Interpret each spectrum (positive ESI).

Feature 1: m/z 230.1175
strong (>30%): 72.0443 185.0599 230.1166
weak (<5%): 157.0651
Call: C14H16NO2+; most likely C14H15NO2 as [M+H]+. No structure assigned. Observed at 801 s.
Candidates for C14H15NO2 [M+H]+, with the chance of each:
Cc1oc(-c2ccccc2)cc1C(=O)N(C)C (in silico), p=0.15
not listed, p=0.85
Assigned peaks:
230.1166: C14H16NO2+ (precursor)
185.0599: C12H9O2+
157.0651: C11H9O+
72.0443: C3H6NO+

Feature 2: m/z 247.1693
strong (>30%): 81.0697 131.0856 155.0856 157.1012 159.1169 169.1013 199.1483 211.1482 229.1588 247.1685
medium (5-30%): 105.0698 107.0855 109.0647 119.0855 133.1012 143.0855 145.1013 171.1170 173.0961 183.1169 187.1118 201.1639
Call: The ion is C16H23O2+. Observed at 811 s.
Assigned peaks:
247.1685: C16H23O2+ (precursor)
229.1588: C16H21O+
211.1482: C16H19+
201.1639: C15H21+
199.1483: C15H19+
187.1118: C13H15O+
183.1169: C14H15+
173.0961: C12H13O+
171.1170: C13H15+
169.1013: C13H13+
159.1169: C12H15+
157.1012: C12H13+
145.1013: C11H13+
143.0855: C11H11+
133.1012: C10H13+
131.0856: C10H11+
119.0855: C9H11+
109.0647: C7H9O+
107.0855: C8H11+
105.0698: C8H9+
81.0697: C6H9+

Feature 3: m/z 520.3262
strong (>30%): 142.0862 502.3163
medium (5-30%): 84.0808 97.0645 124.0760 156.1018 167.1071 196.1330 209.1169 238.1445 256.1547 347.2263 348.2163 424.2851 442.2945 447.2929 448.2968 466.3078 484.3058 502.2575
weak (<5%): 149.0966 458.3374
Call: The ion is C29H46NO7+. Observed at 816 s.
Assigned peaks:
502.3163: C29H44NO6+
484.3058: C29H42NO5+
442.2945: C27H40NO4+
424.2851: C27H38NO3+
348.2163: C20H30NO4+
256.1547: C13H22NO4+
238.1445: C13H20NO3+
209.1169: C12H17O3+
196.1330: C11H18NO2+
167.1071: C10H15O2+
156.1018: C8H14NO2+
149.0966: C10H13O+
142.0862: C7H12NO2+
124.0760: C7H10NO+
97.0645: C6H9O+
84.0808: C5H10N+

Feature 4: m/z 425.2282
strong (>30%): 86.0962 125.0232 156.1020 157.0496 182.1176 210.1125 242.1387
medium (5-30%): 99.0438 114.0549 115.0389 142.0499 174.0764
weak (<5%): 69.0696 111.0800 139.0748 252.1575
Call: C21H33N2O7+; most likely C21H32N2O7 as [M+H]+. No structure assigned. Observed at 822 s.
Assigned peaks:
242.1387: C12H20NO4+
210.1125: C11H16NO3+
182.1176: C10H16NO2+
174.0764: C7H12NO4+
157.0496: C7H9O4+
156.1020: C8H14NO2+
142.0499: C6H8NO3+
125.0232: C6H5O3+
115.0389: C5H7O3+
114.0549: C5H8NO2+
99.0438: C5H7O2+
86.0962: C5H12N+

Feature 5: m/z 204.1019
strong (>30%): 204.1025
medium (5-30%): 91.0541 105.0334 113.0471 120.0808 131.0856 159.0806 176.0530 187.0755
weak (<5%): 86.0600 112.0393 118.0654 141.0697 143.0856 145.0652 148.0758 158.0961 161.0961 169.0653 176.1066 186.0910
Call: The ion is C12H14NO2+. Observed at 826 s.
Assigned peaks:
204.1025: C12H14NO2+ (precursor)
187.0755: C12H11O2+
186.0910: C12H12NO+
176.1066: C11H14NO+
161.0961: C11H13O+
159.0806: C11H11O+
158.0961: C11H12N+
143.0856: C11H11+
141.0697: C11H9+
131.0856: C10H11+
120.0808: C8H10N+
118.0654: C8H8N+
112.0393: C5H6NO2+
105.0334: C7H5O+
91.0541: C7H7+

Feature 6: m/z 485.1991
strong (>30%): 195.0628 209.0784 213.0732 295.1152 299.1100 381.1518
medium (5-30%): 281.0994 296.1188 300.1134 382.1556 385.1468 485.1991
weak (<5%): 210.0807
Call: C21H34NaO11+; most likely C21H34O11 as [M+Na]+. No structure assigned. Class: Carboxylic acids and derivatives. Observed at 831 s.
Candidates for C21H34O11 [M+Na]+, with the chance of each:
COC(=O)CC(C)OC(=O)CC(C)OC(=O)CC(C)OC(=O)CC(C)OC(=O)CC(C)O (in silico), p=0.23
not listed, p=0.77
Assigned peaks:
485.1991: C21H34NaO11+ (precursor)
385.1468: C16H26NaO9+
381.1518: C17H26NaO8+
299.1100: C12H20NaO7+
295.1152: C13H20NaO6+
281.0994: C12H18NaO6+
213.0732: C8H14NaO5+
209.0784: C9H14NaO4+
195.0628: C8H12NaO4+

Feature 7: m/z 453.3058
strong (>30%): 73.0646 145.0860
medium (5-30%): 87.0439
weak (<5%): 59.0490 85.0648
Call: Ion formula probably C22H45O9+. Another ion of the same compound would help confirm this. Observed at 850 s.
Assigned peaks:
145.0860: C7H13O3+
87.0439: C4H7O2+
73.0646: C4H9O+
59.0490: C3H7O+

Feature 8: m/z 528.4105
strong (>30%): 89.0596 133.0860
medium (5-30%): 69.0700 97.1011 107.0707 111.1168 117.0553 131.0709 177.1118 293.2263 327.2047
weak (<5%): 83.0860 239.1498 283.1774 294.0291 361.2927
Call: C26H58NO9+; most likely C26H54O9 as [M+NH4]+. No structure assigned. Observed at 869 s.
Candidates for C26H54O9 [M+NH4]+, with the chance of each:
CCCCCCCCCCC(O)COCCOCCOCCOCCOCCOCCOCCO, p=0.15
OCCCCCCCCCCCCOCCOCCOCCOCCOCCOCCOCCO (in silico), p=0.05
CCCCCCCCCCCC(O)OCCOCCOCCOCCOCCOCCOCCO (in silico), p=0.03
not listed, p=0.77
Assigned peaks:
177.1118: C8H17O4+
133.0860: C6H13O3+
131.0709: C6H11O3+
117.0553: C5H9O3+
111.1168: C8H15+
107.0707: C4H11O3+
97.1011: C7H13+
89.0596: C4H9O2+
83.0860: C6H11+
69.0700: C5H9+

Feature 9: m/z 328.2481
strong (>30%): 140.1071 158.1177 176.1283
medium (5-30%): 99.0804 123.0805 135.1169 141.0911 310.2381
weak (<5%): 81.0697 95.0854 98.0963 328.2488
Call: [M+H]+ of C18H33NO4; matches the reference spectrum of N1C(=O)CCCCCCCC(C)OC(=O)CC(O)C1CC(C)C. Observed at 870 s.
Assigned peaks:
328.2488: C18H34NO4+ (precursor)
310.2381: C18H32NO3+
176.1283: C8H18NO3+
158.1177: C8H16NO2+
140.1071: C8H14NO+
135.1169: C10H15+
123.0805: C8H11O+

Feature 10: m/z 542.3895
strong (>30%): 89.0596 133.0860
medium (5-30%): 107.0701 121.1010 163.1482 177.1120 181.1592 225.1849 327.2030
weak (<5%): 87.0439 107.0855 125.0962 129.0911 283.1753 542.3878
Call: C26H56NO10+; most likely C26H52O10 as [M+NH4]+. No structure assigned. Observed at 874 s.
Assigned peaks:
542.3878: C26H56NO10+ (precursor)
225.1849: C14H25O2+
181.1592: C12H21O+
177.1120: C8H17O4+
163.1482: C12H19+
133.0860: C6H13O3+
121.1010: C9H13+
107.0855: C8H11+
107.0701: C4H11O3+
89.0596: C4H9O2+

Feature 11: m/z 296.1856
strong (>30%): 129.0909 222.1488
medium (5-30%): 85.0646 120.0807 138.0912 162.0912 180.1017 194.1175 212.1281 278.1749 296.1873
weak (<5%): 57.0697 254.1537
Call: C16H26NO4+; most likely C16H25NO4 as [M+H]+. No structure assigned. Observed at 889 s.
Assigned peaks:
296.1873: C16H26NO4+ (precursor)
278.1749: C16H24NO3+
222.1488: C13H20NO2+
212.1281: C11H18NO3+
194.1175: C11H16NO2+
180.1017: C10H14NO2+
162.0912: C10H12NO+
138.0912: C8H12NO+
129.0909: C7H13O2+
120.0807: C8H10N+
85.0646: C5H9O+
57.0697: C4H9+

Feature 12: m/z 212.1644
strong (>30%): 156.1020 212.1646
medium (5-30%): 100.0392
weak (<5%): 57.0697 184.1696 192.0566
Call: The ion is C12H22NO2+. Observed at 891 s.
Assigned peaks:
212.1646: C12H22NO2+ (precursor)
184.1696: C11H22NO+
156.1020: C8H14NO2+
100.0392: C4H6NO2+
57.0697: C4H9+

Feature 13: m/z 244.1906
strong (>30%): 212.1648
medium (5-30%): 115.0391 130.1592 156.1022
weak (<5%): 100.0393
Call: C13H26NO3+; most likely C13H25NO3 as [M+H]+. No structure assigned. Class: Fatty Acyls. Observed at 892 s.
Candidates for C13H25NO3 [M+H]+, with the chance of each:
methyl 4-[bis(2-methylpropyl)amino]-4-oxobutanoate, COC(=O)CCC(=O)N(CC(C)C)CC(C)C, p=0.24
CCCCN(CCCC)C(=O)CCC(=O)OC (in silico), p=0.15
not listed, p=0.61
Assigned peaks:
212.1648: C12H22NO2+
156.1022: C8H14NO2+
130.1592: C8H20N+
115.0391: C5H7O3+
100.0393: C4H6NO2+

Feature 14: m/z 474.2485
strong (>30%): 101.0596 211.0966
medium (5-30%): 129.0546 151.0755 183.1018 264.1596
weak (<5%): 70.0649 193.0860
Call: Formula only (level 4): ion C26H36NO7+; adduct uncertain. Observed at 901 s.
Assigned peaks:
264.1596: C15H22NO3+
211.0966: C11H15O4+
183.1018: C10H15O3+
151.0755: C9H11O2+
129.0546: C6H9O3+
101.0596: C5H9O2+

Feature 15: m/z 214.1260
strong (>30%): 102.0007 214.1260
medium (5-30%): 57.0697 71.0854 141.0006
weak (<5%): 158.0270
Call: The ion is C11H20NOS+. Class: Heteroaromatic compounds. Observed at 910 s.
Assigned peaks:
214.1260: C11H20NOS+ (precursor)
102.0007: C3H4NOS+
71.0854: C5H11+
57.0697: C4H9+

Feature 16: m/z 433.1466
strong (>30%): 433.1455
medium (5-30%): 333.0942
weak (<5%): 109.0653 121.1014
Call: The ion is C20H26NaO9+. Observed at 918 s.
Assigned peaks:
433.1455: C20H26NaO9+ (precursor)
333.0942: C15H18NaO7+
121.1014: C9H13+
109.0653: C7H9O+

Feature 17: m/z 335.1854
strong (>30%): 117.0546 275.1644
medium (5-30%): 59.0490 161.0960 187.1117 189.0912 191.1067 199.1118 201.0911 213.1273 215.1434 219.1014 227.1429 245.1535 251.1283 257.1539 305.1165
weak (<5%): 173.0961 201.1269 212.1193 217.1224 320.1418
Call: The ion is C19H27O5+. Observed at 920 s.
Assigned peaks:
275.1644: C17H23O3+
257.1539: C17H21O2+
251.1283: C14H19O4+
245.1535: C16H21O2+
227.1429: C16H19O+
219.1014: C13H15O3+
217.1224: C14H17O2+
215.1434: C15H19O+
213.1273: C15H17O+
201.0911: C13H13O2+
199.1118: C14H15O+
191.1067: C12H15O2+
189.0912: C12H13O2+
187.1117: C13H15O+
173.0961: C12H13O+
161.0960: C11H13O+
117.0546: C5H9O3+
59.0490: C3H7O+

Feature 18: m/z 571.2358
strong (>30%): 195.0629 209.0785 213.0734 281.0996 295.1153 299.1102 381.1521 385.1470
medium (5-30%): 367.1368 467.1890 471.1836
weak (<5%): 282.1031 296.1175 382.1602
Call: C25H40NaO13+; most likely C25H40O13 as [M+Na]+. No structure assigned. Observed at 930 s.
Candidates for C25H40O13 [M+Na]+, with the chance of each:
COC(=O)CC(C)OC(=O)CC(C)OC(=O)CC(C)OC(=O)CC(C)OC(=O)CC(C)OC(=O)CC(C)O (in silico), p=0.18
CCC(O)C(=O)OC(CC)C(=O)OC(CC)C(=O)OC(CC)C(=O)OC(CC)C(=O)OC(CC)C(=O)OC, p=0.04
not listed, p=0.78
Assigned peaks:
471.1836: C20H32NaO11+
467.1890: C21H32NaO10+
385.1470: C16H26NaO9+
381.1521: C17H26NaO8+
367.1368: C16H24NaO8+
299.1102: C12H20NaO7+
295.1153: C13H20NaO6+
281.0996: C12H18NaO6+
213.0734: C8H14NaO5+
209.0785: C9H14NaO4+
195.0629: C8H12NaO4+

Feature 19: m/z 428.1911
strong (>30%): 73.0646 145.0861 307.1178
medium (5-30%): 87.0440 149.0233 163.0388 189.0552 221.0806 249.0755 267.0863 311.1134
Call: C20H30NO9+; most likely C20H26O9 as [M+NH4]+. No structure assigned. Observed at 932 s.
Assigned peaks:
311.1134: C15H19O7+
307.1178: C16H19O6+
267.0863: C13H15O6+
249.0755: C13H13O5+
221.0806: C12H13O4+
189.0552: C11H9O3+
163.0388: C9H7O3+
149.0233: C8H5O3+
145.0861: C7H13O3+
87.0440: C4H7O2+
73.0646: C4H9O+

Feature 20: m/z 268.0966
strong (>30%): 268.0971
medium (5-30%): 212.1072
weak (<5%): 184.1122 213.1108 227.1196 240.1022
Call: The ion is C16H14NO3+. Observed at 934 s.
Candidates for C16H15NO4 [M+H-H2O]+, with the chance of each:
Coumarin 343, O=C(O)c1cc2cc3c4c(c2oc1=O)CCCN4CCC3, p=0.30
not listed, p=0.70
Assigned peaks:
268.0971: C16H14NO3+ (precursor)
240.1022: C15H14NO2+
212.1072: C14H14NO+
184.1122: C13H14N+

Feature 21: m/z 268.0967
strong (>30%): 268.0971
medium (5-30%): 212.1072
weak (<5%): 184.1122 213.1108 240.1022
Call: The ion is C16H14NO3+. Class: Coumarins and derivatives. Observed at 935 s.
Candidates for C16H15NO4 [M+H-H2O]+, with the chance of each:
Coumarin 343, O=C(O)c1cc2cc3c4c(c2oc1=O)CCCN4CCC3, p=0.30
not listed, p=0.70
Assigned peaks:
268.0971: C16H14NO3+ (precursor)
240.1022: C15H14NO2+
212.1072: C14H14NO+
184.1122: C13H14N+

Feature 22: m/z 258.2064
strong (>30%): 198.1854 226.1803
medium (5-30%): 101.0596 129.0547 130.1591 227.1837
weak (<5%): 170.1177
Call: C14H28NO3+; most likely C14H27NO3 as [M+H]+. No structure assigned. Observed at 939 s.
Candidates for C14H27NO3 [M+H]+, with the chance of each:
CCCCN(CCCC)C(=O)CCCC(=O)OC (in silico), p=0.19
not listed, p=0.81
Assigned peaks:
226.1803: C13H24NO2+
198.1854: C12H24NO+
170.1177: C9H16NO2+
130.1591: C8H20N+
129.0547: C6H9O3+
101.0596: C5H9O2+

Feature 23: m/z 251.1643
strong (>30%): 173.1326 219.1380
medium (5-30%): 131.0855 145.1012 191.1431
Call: C15H23O3+; most likely C15H22O3 as [M+H]+. No structure assigned. Observed at 942 s.
Candidates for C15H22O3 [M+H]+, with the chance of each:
C=C1C2CCC(C)(C)C1CCC(=O)C2C(=O)OC, p=0.06
3-(2-adamantyl)-2-(methoxymethyl)prop-2-enoic acid, COCC(=CC1C2CC3CC(C2)CC1C3)C(=O)O, p=0.04
not listed, p=0.90
Assigned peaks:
219.1380: C14H19O2+
191.1431: C13H19O+
173.1326: C13H17+
145.1012: C11H13+
131.0855: C10H11+

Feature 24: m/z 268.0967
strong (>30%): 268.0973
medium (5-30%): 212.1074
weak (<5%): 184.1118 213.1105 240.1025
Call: The ion is C16H14NO3+. Class: Coumarins and derivatives. Observed at 943 s.
Candidates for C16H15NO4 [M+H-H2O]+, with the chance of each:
Coumarin 343, O=C(O)c1cc2cc3c4c(c2oc1=O)CCCN4CCC3, p=0.30
not listed, p=0.70
Assigned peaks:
268.0973: C16H14NO3+ (precursor)
240.1025: C15H14NO2+
212.1074: C14H14NO+
184.1118: C13H14N+

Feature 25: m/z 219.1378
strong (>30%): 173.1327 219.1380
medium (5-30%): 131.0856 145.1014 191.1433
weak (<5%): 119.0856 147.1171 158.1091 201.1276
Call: The ion is C14H19O2+. Observed at 945 s.
Assigned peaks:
219.1380: C14H19O2+ (precursor)
191.1433: C13H19O+
173.1327: C13H17+
145.1014: C11H13+
131.0856: C10H11+
119.0856: C9H11+

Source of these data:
Source given for the study: environmental samples
Instrument: Q Exactive
Preparation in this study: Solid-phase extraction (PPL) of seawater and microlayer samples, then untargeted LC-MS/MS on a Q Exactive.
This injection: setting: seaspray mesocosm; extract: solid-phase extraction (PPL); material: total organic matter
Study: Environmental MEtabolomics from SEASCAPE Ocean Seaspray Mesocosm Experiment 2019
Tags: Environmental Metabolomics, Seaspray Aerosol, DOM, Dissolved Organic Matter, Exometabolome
